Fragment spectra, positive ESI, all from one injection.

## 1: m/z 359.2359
50-100%: 210.1852 [C13H24NO+ (loss of C5H11NO2S)] 359.2362 [C18H35N2O3S+ (precursor)] | 20-50%: 150.0583 [C5H12NO2S+] | 5-20%: 114.0550 [C5H8NO2+] 211.1886 341.2255 [C18H33N2O2S+ (loss of H2O)] 342.2098 [C18H32NO3S+ (loss of NH3)] | 0-5%: 118.0320 132.0476 265.1620 [C16H25OS+ (loss of C2H10N2O2)] 282.1885 [C16H28NOS+ (loss of C2H7NO2)] 309.1995 327.2097
What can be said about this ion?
Best ion formula, uncertain: C18H35N2O3S+. RT = 253 s

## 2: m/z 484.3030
50-100%: 117.0545 [C5H9O3+] 155.0103 [C3H8O5P+] 343.2842 [C20H39O4+ (loss of C2H8NO4P)] | 20-50%: 197.0208 [C5H10O6P+] 251.2369 [C17H31O+] 405.2401 [C20H38O6P+ (loss of C2H9NO2)] 423.1881 | 5-20%: 101.0597 [C5H9O2+] 113.0595 [C6H9O2+] 123.0414 123.0803 [C8H11O+] 125.0594 [C7H9O2+] 137.0574 167.9794 169.0262 [C4H10O5P+] 173.0209 [C3H10O6P+] 181.0838 193.0839 198.0522 [C5H13NO5P+] 237.1095 240.0630 [C7H15NO6P+] 344.2870 423.2499 [C20H40O7P+ (loss of C2H7NO)] | 0-5%: 115.0753 [C6H11O2+] 121.1010 [C9H13+] 195.0992 216.0626 [C5H15NO6P+] 223.0941
What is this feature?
Ion formula C22H47NO8P+; adduct and structure open. Likely class: Glycerophospholipids. RT = 419 s

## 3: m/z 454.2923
50-100%: 313.2735 [C19H37O3+ (loss of C2H8NO4P)] | 20-50%: 299.2579 [C18H35O3+ (loss of C3H10NO4P)] | 5-20%: 123.0805 [C8H11O+] 209.0784 300.2613 314.2768 | 0-5%: 101.0597 109.1011 [C8H13+] 111.0804 113.0597 [C6H9O2+] 115.0753 123.0418 123.1168 181.0832 267.1199
What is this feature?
[M+H]+ of LPE 16:0, C21H44NO7P (rule-based lipid annotation). RT = 423 s

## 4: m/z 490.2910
50-100%: 433.2326 [C19H39NaO7P+ (loss of C3H7N)] | 20-50%: 415.2217 [C19H37NaO6P+ (loss of C3H9NO)] | 5-20%: 313.2735 [C19H37O3+ (loss of C3H9NNaO4P)] 434.2361 | 0-5%: 120.9660 123.0804 195.0028 416.2259
Annotation?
C22H46NNaO7P+; most likely C22H46NO7P as [M+Na]+. No structure assigned. Likely class: Glycerophospholipids. RT = 434 s.
Ranked candidates for C22H46NO7P [M+Na]+: CCCCCCCCCCCCCCCC(=O)OCC(O)COP(=O)(O)OCCNC (in silico) (0.18); something else (0.82)

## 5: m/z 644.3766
50-100%: 341.3049 [C21H41O3+] | 20-50%: 374.0804 542.3236 [C28H49NO7P+ (loss of CH10O5)] | 5-20%: 110.0600 [C6H8NO+] 122.0600 [C7H8NO+] 140.0705 [C7H10NO2+] 152.0705 [C8H10NO2+] 188.0916 [C8H14NO4+] 220.0369 [C7H11NO5P+] 271.0532 330.0902 342.3081 356.0693 543.3279 560.3345 [C28H51NO8P+ (loss of CH8O4)] | 0-5%: 106.0651 123.0415 123.0801 125.0707 128.0342 134.0599 154.0497 [C7H8NO3+] 206.1021 257.0378 294.0730 312.0796 375.0834 561.3365
What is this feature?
C29H59NO12P+; most likely C29H58NO12P as [M+H]+. No structure assigned. Likely class: Glycerophospholipids. RT = 446 s.
Ranked candidates for C29H58NO12P [M+H]+: CCCCCCCCCCCCCCCCCC(=O)OCC(O)COP(=O)(O)OCCNCC1(O)OCC(O)C(O)C1O (0.32); CCCCCCCCCCCCCCCCCC(=O)OC(CO)COP(=O)(O)OCCNCC1(O)OCC(O)C(O)C1O (0.17); something else (0.51)

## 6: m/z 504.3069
50-100%: 461.2637 [C21H43NaO7P+ (loss of C2H5N)] | 20-50%: 443.2531 [C21H41NaO6P+ (loss of C2H7NO)] | 5-20%: 341.3051 [C21H41O3+ (loss of C2H7NNaO4P)] 462.2671 504.3063 [C23H48NNaO7P+ (precursor)] | 0-5%: 120.9661 164.0083 [C2H8NNaO4P+] 195.0028 [C3H9NaO6P+] 444.2564
Identity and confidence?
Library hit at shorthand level: LPE 18:0 | C23H48NO7P | [M+Na]+. Branching and the place of the chain on the backbone are not determined. Class: lysophosphatidylethanolamine. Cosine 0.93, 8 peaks. RT = 454 s

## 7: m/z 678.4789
50-100%: 133.0858 [C6H13O3+] 291.2317 [C19H31O2+] | 20-50%: 177.1121 [C8H17O4+] 247.2056 [C17H27O+] | 5-20%: 121.0648 [C8H9O+] 123.0802 [C8H11O+] 130.0861 131.0702 [C6H11O3+] 147.0804 [C10H11O+] 165.0909 [C10H13O2+] 175.0963 [C8H15O4+] 191.1065 [C12H15O2+] 209.1173 [C12H17O3+] 273.2210 [C19H29O+] | 0-5%: 101.0596 134.0892 149.0961 163.1115 167.1063 193.1220 211.1326 221.1385 235.1326 248.2090 289.2527 292.2346 317.2468 335.2575 [C21H35O3+]
What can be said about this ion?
Ion formula C35H68NO11+; adduct and structure open. Likely class: Phenol ethers. RT = 459 s

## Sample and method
Organism: Streptomyces sp.
Instrument: Q Exactive
Run details: material: culture extract; extract: methanol; medium: ISP-2 agar; method: C18 reversed phase, positive mode DDA, Q Exactive; time: 14 days
Study: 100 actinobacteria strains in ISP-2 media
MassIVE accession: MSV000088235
